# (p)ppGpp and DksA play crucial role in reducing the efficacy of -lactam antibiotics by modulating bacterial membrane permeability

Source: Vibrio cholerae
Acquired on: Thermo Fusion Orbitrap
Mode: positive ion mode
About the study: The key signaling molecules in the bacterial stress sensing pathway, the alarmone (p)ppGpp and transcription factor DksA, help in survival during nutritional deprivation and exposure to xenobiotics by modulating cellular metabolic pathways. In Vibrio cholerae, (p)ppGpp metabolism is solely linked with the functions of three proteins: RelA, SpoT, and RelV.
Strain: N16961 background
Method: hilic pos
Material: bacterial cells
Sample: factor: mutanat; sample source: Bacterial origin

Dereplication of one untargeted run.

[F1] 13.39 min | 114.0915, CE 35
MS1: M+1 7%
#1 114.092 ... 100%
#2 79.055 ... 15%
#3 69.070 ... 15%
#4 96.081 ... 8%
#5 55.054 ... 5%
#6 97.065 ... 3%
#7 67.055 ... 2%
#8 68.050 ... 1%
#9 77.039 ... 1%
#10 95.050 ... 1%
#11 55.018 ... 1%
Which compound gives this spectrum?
Ion formula C6H12NO+; adduct and structure open. Estimated probability 1.00.
Annotated peaks: 55.018 C3H3O+ (loss of C3H9N) | 55.054 C4H7+ (loss of C2H5NO) | 67.055 C5H7+ (loss of CH5NO) | 68.050 C4H6N+ (loss of C2H6O) | 69.070 C5H9+ (loss of CH3NO) | 79.055 C6H7+ (loss of H2O + NH3) | 96.081 C6H10N+ (loss of H2O) | 97.065 C6H9O+ (loss of NH3) | 114.092 C6H12NO+ (precursor)

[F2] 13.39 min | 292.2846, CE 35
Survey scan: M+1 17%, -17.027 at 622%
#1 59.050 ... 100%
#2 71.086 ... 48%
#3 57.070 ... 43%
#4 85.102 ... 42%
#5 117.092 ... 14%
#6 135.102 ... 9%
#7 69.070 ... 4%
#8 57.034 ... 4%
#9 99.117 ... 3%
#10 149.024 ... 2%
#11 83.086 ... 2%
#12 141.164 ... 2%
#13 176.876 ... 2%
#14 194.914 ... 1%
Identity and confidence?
C16H38NO3+; most likely C16H34O3 as [M+NH4]+. No structure assigned. Estimated probability 0.95.
Annotated peaks: 57.070 C4H9+ | 59.050 C3H7O+ | 69.070 C5H9+ | 71.086 C5H11+ | 85.102 C6H13+ | 117.092 C6H13O2+ | 135.102 C6H15O3+

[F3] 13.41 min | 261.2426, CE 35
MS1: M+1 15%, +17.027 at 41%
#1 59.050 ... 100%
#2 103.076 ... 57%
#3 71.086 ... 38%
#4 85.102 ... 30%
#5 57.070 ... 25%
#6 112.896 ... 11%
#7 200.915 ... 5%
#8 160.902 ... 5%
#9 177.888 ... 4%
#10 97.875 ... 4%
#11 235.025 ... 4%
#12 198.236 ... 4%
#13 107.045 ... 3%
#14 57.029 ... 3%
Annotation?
C15H33O3+; most likely C15H32O3 as [M+H]+. No structure assigned. Estimated probability 0.96.
Annotated peaks: 57.070 C4H9+ | 59.050 C3H7O+ | 71.086 C5H11+ | 85.102 C6H13+ | 103.076 C5H11O2+
Candidates for C15H32O3 [M+H]+, with the chance of each: 45% 1-[2-(2-methoxyethoxy)ethoxy]decane, CCCCCCCCCCOCCOCCOC | 55% other

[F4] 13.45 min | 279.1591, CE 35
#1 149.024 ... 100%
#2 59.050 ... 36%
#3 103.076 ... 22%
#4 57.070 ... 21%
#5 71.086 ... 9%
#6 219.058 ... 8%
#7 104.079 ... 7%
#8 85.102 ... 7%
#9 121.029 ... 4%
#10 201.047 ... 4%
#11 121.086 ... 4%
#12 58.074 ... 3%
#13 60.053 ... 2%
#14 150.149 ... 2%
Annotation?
C16H23O4+; most likely C16H22O4 as [M+H]+. No structure assigned. Likely class: Benzene and substituted derivatives. Estimated probability 1.00.
Annotated peaks: 57.070 C4H9+ | 59.050 C3H7O+ | 71.086 C5H11+ | 85.102 C6H13+ | 103.076 C5H11O2+ | 121.029 C7H5O2+ | 149.024 C8H5O3+
Candidates for C16H22O4 [M+H]+, with the chance of each: 30% Dibutyl phthalate, CCCCOC(=O)c1ccccc1C(=O)OCCCC | 10% MEHP, CCCCC(CC)COC(=O)c1ccccc1C(=O)O | 6% Diisobutyl phthalate, CC(C)COC(=O)c1ccccc1C(=O)OCC(C)C | 5% Octyl hydrogen phthalate, CCCCCCCCOC(=O)c1ccccc1C(=O)O | 49% other

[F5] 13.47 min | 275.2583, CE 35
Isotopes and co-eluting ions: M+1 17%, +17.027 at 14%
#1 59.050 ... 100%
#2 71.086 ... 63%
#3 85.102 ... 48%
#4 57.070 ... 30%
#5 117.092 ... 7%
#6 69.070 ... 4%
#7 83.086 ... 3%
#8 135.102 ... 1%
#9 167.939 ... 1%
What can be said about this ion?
C16H35O3+; most likely C16H34O3 as [M+H]+. No structure assigned. Estimated probability 0.99.
Annotated peaks: 57.070 C4H9+ | 59.050 C3H7O+ | 69.070 C5H9+ | 71.086 C5H11+ | 85.102 C6H13+ | 117.092 C6H13O2+
Candidates for C16H34O3 [M+H]+, with the chance of each: 11% 1-(1-decoxypropan-2-yloxy)propan-2-ol, CCCCCCCCCCOCC(C)OCC(C)O | 8% CC(C)CCCC(C)CCOCC(C)OCC(C)O (in silico) | 81% other

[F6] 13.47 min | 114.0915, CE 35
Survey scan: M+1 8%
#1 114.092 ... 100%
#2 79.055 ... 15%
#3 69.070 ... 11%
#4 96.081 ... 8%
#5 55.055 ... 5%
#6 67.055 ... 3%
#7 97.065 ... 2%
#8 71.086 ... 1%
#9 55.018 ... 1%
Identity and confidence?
Ion formula C6H12NO+; adduct and structure open. Estimated probability 1.00.
Annotated peaks: 55.018 C3H3O+ (loss of C3H9N) | 55.055 C4H7+ (loss of C2H5NO) | 67.055 C5H7+ (loss of CH5NO) | 69.070 C5H9+ (loss of CH3NO) | 71.086 C5H11+ (loss of HNCO) | 79.055 C6H7+ (loss of H2O + NH3) | 96.081 C6H10N+ (loss of H2O) | 97.065 C6H9O+ (loss of NH3) | 114.092 C6H12NO+ (precursor)

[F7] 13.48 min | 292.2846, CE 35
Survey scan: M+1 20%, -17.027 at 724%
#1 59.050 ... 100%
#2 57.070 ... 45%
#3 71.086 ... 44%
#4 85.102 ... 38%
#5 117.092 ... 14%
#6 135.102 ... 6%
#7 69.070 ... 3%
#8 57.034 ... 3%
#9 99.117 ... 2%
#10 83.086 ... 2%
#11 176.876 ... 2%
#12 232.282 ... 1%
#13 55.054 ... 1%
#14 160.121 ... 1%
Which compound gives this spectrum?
C16H38NO3+; most likely C16H34O3 as [M+NH4]+. No structure assigned. Estimated probability 0.95.
Annotated peaks: 57.070 C4H9+ | 59.050 C3H7O+ | 71.086 C5H11+ | 85.102 C6H13+ | 117.092 C6H13O2+ | 135.102 C6H15O3+

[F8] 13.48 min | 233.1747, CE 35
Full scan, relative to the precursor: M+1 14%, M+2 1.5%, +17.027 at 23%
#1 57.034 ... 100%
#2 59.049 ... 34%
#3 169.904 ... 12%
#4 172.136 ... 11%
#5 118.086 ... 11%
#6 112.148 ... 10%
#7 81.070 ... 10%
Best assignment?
Ion formula C12H25O4+; adduct and structure open. Estimated probability 0.98.
Annotated peaks: 57.034 C3H5O+ | 59.049 C3H7O+ | 81.070 C6H9+
Candidates, with the chance of each: 5% C=CCOCC(C)OCC(C)OCC(C)O as [M+H]+ | 5% Tetrapropylene glycol, CC(O)COC(C)COC(C)COC(C)CO as [M+H-H2O]+ | 90% other

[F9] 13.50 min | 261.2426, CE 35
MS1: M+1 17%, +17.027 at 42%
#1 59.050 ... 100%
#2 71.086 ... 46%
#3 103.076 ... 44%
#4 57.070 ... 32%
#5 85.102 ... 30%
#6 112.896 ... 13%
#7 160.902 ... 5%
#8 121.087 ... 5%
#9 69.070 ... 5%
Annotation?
C15H33O3+; most likely C15H32O3 as [M+H]+. No structure assigned. Likely class: Organooxygen compounds. Estimated probability 0.97.
Annotated peaks: 57.070 C4H9+ | 59.050 C3H7O+ | 69.070 C5H9+ | 71.086 C5H11+ | 85.102 C6H13+ | 103.076 C5H11O2+ | 121.087 C5H13O3+
Candidates for C15H32O3 [M+H]+, with the chance of each: 45% 1-[2-(2-methoxyethoxy)ethoxy]decane, CCCCCCCCCCOCCOCCOC | 55% other

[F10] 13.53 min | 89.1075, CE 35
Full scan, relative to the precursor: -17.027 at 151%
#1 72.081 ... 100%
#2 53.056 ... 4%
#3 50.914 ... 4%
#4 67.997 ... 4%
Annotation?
C4H13N2+; most likely C4H12N2 as [M+H]+. No structure assigned. Likely class: Organonitrogen compounds. Estimated probability 0.90.
Annotated peaks: 72.081 C4H10N+ (loss of NH3)
Candidates for C4H12N2 [M+H]+, with the chance of each: 37% Putrescine, NCCCCN | 6% 1,1-Dimethylethylenediamine, CN(C)CCN | 57% other

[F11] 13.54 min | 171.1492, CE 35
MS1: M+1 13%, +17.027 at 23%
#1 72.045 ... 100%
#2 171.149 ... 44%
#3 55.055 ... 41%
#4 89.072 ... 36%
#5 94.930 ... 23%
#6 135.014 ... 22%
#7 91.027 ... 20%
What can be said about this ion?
C9H19N2O+; most likely C9H18N2O as [M+H]+. No structure assigned. Estimated probability 0.97.
Annotated peaks: 55.055 C4H7+ | 72.045 C3H6NO+ (loss of C6H13N) | 89.072 C3H9N2O+ (loss of C6H10) | 171.149 C9H19N2O+ (precursor)
Candidates for C9H18N2O [M+H]+, with the chance of each: 32% 3-Cyclohexyl-1,1-dimethylurea, CN(C)C(=O)NC1CCCCC1 | 4% N,N,4,4,6-pentamethyl-5,6-dihydro-1,3-oxazin-2-amine, CC1CC(C)(C)N=C(N(C)C)O1 | 64% other

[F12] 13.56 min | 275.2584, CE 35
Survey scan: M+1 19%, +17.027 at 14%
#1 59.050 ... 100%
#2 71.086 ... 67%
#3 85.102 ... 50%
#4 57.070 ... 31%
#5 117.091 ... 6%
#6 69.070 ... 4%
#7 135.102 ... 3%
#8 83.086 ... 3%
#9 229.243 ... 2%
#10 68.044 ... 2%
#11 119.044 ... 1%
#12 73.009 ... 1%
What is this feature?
C16H35O3+; most likely C16H34O3 as [M+H]+. No structure assigned. Estimated probability 0.99.
Annotated peaks: 57.070 C4H9+ | 59.050 C3H7O+ | 69.070 C5H9+ | 71.086 C5H11+ | 85.102 C6H13+ | 117.091 C6H13O2+
Candidates for C16H34O3 [M+H]+, with the chance of each: 11% 1-(1-decoxypropan-2-yloxy)propan-2-ol, CCCCCCCCCCOCC(C)OCC(C)O | 8% CC(C)CCCC(C)CCOCC(C)OCC(C)O (in silico) | 81% other

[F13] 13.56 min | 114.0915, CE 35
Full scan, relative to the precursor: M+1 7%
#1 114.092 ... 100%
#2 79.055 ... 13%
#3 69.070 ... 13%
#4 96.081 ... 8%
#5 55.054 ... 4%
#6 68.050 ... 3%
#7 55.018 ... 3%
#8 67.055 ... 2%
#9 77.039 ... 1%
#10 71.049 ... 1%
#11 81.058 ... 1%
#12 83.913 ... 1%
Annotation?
Ion formula C6H12NO+; adduct and structure open. Estimated probability 1.00.
Annotated peaks: 55.018 C3H3O+ (loss of C3H9N) | 55.054 C4H7+ (loss of C2H5NO) | 67.055 C5H7+ (loss of CH5NO) | 68.050 C4H6N+ (loss of C2H6O) | 69.070 C5H9+ (loss of CH3NO) | 71.049 C4H7O+ (loss of C2H5N) | 79.055 C6H7+ (loss of H2O + NH3) | 96.081 C6H10N+ (loss of H2O) | 114.092 C6H12NO+ (precursor)

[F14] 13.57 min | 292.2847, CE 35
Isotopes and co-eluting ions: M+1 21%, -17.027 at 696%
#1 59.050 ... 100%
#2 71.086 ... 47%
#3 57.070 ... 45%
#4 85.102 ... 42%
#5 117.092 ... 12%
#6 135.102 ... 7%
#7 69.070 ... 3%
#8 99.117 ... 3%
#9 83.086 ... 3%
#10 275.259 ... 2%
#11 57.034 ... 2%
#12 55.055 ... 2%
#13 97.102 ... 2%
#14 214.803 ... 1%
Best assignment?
C16H38NO3+; most likely C16H34O3 as [M+NH4]+. No structure assigned. Estimated probability 0.95.
Annotated peaks: 57.070 C4H9+ | 59.050 C3H7O+ | 71.086 C5H11+ | 85.102 C6H13+ | 117.092 C6H13O2+ | 135.102 C6H15O3+

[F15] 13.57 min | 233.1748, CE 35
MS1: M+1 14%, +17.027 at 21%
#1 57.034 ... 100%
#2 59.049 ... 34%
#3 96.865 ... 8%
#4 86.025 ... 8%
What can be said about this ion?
Ion formula C12H25O4+; adduct and structure open. Estimated probability 0.97.
Annotated peaks: 57.034 C3H5O+ | 59.049 C3H7O+
Candidates, with the chance of each: 5% CC=COCC(C)OCC(C)OCC(C)O as [M+H]+ | 5% Tetrapropylene glycol, CC(O)COC(C)COC(C)COC(C)CO as [M+H-H2O]+ | 4% 3-[3-(3-prop-2-enoxypropoxy)propoxy]propan-1-ol, C=CCOCCCOCCCOCCCO as [M+H]+ | 4% CC=COC(C)COCC(C)OCC(C)O as [M+H]+ (in silico) | 82% other

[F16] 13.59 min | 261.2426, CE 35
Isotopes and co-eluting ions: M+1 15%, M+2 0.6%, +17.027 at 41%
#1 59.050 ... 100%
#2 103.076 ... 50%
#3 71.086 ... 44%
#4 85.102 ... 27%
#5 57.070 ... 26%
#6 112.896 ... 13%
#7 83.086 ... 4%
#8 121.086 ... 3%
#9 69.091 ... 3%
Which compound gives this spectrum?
C15H33O3+; most likely C15H32O3 as [M+H]+. No structure assigned. Likely class: Organooxygen compounds. Estimated probability 0.97.
Annotated peaks: 57.070 C4H9+ | 59.050 C3H7O+ | 71.086 C5H11+ | 83.086 C6H11+ | 85.102 C6H13+ | 103.076 C5H11O2+
Candidates for C15H32O3 [M+H]+, with the chance of each: 45% 1-[2-(2-methoxyethoxy)ethoxy]decane, CCCCCCCCCCOCCOCCOC | 55% other

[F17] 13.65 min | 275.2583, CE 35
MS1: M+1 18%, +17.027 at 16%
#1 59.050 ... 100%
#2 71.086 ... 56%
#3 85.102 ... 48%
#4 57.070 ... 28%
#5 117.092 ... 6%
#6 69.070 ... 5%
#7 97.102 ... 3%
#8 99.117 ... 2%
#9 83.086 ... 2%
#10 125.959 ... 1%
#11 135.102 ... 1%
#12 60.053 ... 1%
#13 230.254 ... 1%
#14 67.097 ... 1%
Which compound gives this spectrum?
C16H35O3+; most likely C16H34O3 as [M+H]+. No structure assigned. Estimated probability 0.99.
Annotated peaks: 57.070 C4H9+ | 59.050 C3H7O+ | 69.070 C5H9+ | 71.086 C5H11+ | 85.102 C6H13+ | 117.092 C6H13O2+
Candidates for C16H34O3 [M+H]+, with the chance of each: 11% 1-(1-decoxypropan-2-yloxy)propan-2-ol, CCCCCCCCCCOCC(C)OCC(C)O | 8% CC(C)CCCC(C)CCOCC(C)OCC(C)O (in silico) | 81% other

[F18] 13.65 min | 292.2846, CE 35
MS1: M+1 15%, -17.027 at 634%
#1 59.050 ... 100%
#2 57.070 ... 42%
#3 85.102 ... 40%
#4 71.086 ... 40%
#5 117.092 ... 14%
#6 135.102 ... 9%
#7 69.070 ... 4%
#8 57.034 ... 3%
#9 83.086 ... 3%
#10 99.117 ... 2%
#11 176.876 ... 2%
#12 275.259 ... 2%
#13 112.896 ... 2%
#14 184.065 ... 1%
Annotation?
C16H38NO3+; most likely C16H34O3 as [M+NH4]+. No structure assigned. Estimated probability 0.95.
Annotated peaks: 57.070 C4H9+ | 59.050 C3H7O+ | 71.086 C5H11+ | 85.102 C6H13+ | 117.092 C6H13O2+ | 135.102 C6H15O3+

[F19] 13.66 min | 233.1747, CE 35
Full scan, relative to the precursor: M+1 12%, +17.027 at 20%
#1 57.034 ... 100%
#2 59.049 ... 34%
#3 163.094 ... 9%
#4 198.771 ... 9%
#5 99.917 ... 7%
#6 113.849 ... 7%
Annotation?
Ion formula C12H25O4+; adduct and structure open. Estimated probability 0.99.
Annotated peaks: 57.034 C3H5O+ | 59.049 C3H7O+

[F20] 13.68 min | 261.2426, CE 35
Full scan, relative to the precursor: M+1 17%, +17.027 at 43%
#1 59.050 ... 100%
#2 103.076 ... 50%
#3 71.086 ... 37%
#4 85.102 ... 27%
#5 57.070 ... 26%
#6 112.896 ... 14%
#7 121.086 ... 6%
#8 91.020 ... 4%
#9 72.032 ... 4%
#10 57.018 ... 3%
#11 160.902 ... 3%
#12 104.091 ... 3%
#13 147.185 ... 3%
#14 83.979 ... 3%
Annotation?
C15H33O3+; most likely C15H32O3 as [M+H]+. No structure assigned. Likely class: Organooxygen compounds. Estimated probability 0.97.
Annotated peaks: 57.070 C4H9+ | 59.050 C3H7O+ | 71.086 C5H11+ | 85.102 C6H13+ | 103.076 C5H11O2+ | 121.086 C5H13O3+
Candidates for C15H32O3 [M+H]+, with the chance of each: 45% 1-[2-(2-methoxyethoxy)ethoxy]decane, CCCCCCCCCCOCCOCCOC | 55% other
